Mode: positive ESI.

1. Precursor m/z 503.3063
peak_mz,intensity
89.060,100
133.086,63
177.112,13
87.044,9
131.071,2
Level 2: undecaethylene glycol | C22H46O12 | [M+H]+ | OCCOCCOCCOCCOCCOCCOCCOCCOCCOCCOCCO. (Organic oxygen compounds > Organooxygen compounds). Retention time: 140 s.

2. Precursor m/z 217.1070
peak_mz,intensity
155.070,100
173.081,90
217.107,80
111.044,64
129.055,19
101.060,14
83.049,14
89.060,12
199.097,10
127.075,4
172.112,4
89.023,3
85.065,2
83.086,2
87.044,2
Ion formula C10H17O5+; adduct and structure open. Retention time: 141 s.

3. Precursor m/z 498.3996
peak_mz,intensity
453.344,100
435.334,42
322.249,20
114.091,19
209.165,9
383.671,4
Not annotated. Retention time: 142 s.

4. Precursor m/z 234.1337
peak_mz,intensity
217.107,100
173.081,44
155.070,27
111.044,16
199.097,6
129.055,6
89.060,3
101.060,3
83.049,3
Ion formula C10H20NO5+; adduct and structure open. Retention time: 143 s.

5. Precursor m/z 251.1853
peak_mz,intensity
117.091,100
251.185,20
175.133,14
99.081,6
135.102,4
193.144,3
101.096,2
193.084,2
Ion formula C12H27O5+; adduct and structure open. Class: Organooxygen compounds. Retention time: 145 s.

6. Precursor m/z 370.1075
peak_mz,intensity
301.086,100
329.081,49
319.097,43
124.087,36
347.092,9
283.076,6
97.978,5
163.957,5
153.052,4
No annotation. Retention time: 150 s.

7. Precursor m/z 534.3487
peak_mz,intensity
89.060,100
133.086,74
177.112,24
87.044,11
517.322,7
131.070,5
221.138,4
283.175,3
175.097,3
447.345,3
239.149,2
C23H52NO12+; most likely C23H48O12 as [M+NH4]+. No structure assigned. Class: Organooxygen compounds. Retention time: 150 s.
Chance of each structure for C23H48O12 [M+NH4]+: CC(O)COCCOCCOCCOCCOCCOCCOCCOCCOCCOCCO (30%) | COCCOCCOCCOCCOCCOCCOCCOCCOCCOCCOCCO (28%) | OCCCOCCOCCOCCOCCOCCOCCOCCOCCOCCOCCO (12%) | CC(CO)OCCOCCOCCOCCOCCOCCOCCOCCOCCOCCO (in silico) (3%) | none of these (27%)

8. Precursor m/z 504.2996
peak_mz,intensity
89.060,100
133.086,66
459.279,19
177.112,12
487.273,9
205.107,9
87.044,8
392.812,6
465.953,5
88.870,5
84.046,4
C21H46NO12+; most likely C21H42O12 as [M+NH4]+. No structure assigned. Class: Carboxylic acids and derivatives. Retention time: 152 s.
Chance of each structure for C21H42O12 [M+NH4]+: O=C(O)CCOCCOCCOCCOCCOCCOCCOCCOCCOCCO (15%) | COC(=O)COCCOCCOCCOCCOCCOCCOCCOCCOCCO (7%) | none of these (78%)

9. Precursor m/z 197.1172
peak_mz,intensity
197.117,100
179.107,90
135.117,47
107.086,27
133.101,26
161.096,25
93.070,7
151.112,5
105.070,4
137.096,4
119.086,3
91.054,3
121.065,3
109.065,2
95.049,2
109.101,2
Putatively Loliolide (C11H16O3, [M+H]+): C1C(O)CC2(C)OC(=O)C=C2C1(C)C. Compound class: Benzofurans. Retention time: 153 s.

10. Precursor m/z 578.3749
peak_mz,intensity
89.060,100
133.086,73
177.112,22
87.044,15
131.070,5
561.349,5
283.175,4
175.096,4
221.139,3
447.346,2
C25H56NO13+; most likely C25H52O13 as [M+NH4]+. No structure assigned. Class: Organooxygen compounds. Retention time: 154 s.
Chance of each structure for C25H52O13 [M+NH4]+: COCCOCCOCCOCCOCCOCCOCCOCCOCCOCCOCCOCCO (30%) | CC(O)COCCOCCOCCOCCOCCOCCOCCOCCOCCOCCOCCO (13%) | OCCCOCCOCCOCCOCCOCCOCCOCCOCCOCCOCCOCCO (in silico) (4%) | none of these (53%)

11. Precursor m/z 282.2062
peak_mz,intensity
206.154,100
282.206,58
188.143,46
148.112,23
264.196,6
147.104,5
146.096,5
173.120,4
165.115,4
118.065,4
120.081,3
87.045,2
C16H28NO3+; most likely C16H27NO3 as [M+H]+. No structure assigned. Class: Benzene and substituted derivatives. Retention time: 155 s.

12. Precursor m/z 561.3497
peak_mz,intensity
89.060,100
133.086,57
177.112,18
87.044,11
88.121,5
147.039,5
Ion formula C25H53O13+; adduct and structure open. Class: Organooxygen compounds. Retention time: 155 s.

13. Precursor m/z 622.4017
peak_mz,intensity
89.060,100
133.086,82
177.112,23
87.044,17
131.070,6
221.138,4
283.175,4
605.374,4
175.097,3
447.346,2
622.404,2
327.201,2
C27H60NO14+; most likely C27H56O14 as [M+NH4]+. No structure assigned. Class: Organooxygen compounds. Retention time: 159 s.
Chance of each structure for C27H56O14 [M+NH4]+: COCCOCCOCCOCCOCCOCCOCCOCCOCCOCCOCCOCCOCCO (30%) | CC(O)COCCOCCOCCOCCOCCOCCOCCOCCOCCOCCOCCOCCO (in silico) (4%) | none of these (66%)

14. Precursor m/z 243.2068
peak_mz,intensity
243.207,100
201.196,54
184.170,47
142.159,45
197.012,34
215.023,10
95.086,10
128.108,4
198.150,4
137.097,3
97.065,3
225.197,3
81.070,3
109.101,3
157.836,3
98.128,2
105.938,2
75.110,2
C13H27N2O2+; most likely C13H26N2O2 as [M+H]+. No structure assigned. Class: Carboxylic acids and derivatives. Retention time: 160 s.
Chance of each structure for C13H26N2O2 [M+H]+: 11-acetamidoundecanamide, CC(=O)NCCCCCCCCCCC(N)=O (12%) | none of these (88%)

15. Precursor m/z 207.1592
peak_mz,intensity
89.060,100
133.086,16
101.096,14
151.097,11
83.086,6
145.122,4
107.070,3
Ion formula C10H23O4+; adduct and structure open. Class: Organooxygen compounds. Retention time: 165 s.

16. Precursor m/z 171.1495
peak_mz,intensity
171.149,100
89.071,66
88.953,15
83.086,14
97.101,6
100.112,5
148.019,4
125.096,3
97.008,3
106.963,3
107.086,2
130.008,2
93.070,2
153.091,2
C9H19N2O+; most likely C9H18N2O as [M+H]+. No structure assigned. Retention time: 167 s.
Chance of each structure for C9H18N2O [M+H]+: 2-amino-N-cyclohexylpropanamide, CC(N)C(=O)NC1CCCCC1 (8%) | 2-(methylamino)-N-(1-methylcyclopentyl)acetamide, CNCC(=O)NC1(C)CCCC1 (4%) | 1-Cyclohexyl-3-ethylurea, CCNC(=O)NC1CCCCC1 (4%) | none of these (84%)

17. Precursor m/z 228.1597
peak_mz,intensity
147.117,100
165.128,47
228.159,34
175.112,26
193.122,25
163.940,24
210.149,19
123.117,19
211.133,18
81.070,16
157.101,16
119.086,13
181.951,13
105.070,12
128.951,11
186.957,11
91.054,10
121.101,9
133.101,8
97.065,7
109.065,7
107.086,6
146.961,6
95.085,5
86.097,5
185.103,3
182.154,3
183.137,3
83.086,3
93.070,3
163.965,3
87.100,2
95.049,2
Ion formula C12H22NO3+; adduct and structure open. Retention time: 172 s.

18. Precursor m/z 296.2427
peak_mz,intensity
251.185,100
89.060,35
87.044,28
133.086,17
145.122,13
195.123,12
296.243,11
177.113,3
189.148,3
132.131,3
C14H34NO5+; most likely C14H30O5 as [M+NH4]+. No structure assigned. Retention time: 175 s.
Chance of each structure for C14H30O5 [M+NH4]+: 1-[2-[2-[2-(2-ethoxyethoxy)ethoxy]ethoxy]ethoxy]butane, CCCCOCCOCCOCCOCCOCC (36%) | none of these (64%)

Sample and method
Species: Amycolatopsis
MS platform: Q-Exactive
Study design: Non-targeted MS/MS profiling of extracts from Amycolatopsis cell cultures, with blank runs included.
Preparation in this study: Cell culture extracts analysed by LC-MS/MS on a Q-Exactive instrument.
Material: cell culture extract
Method: Q-Exactive LC-MS/MS
Project: Amycolatopsis Extracts
MassIVE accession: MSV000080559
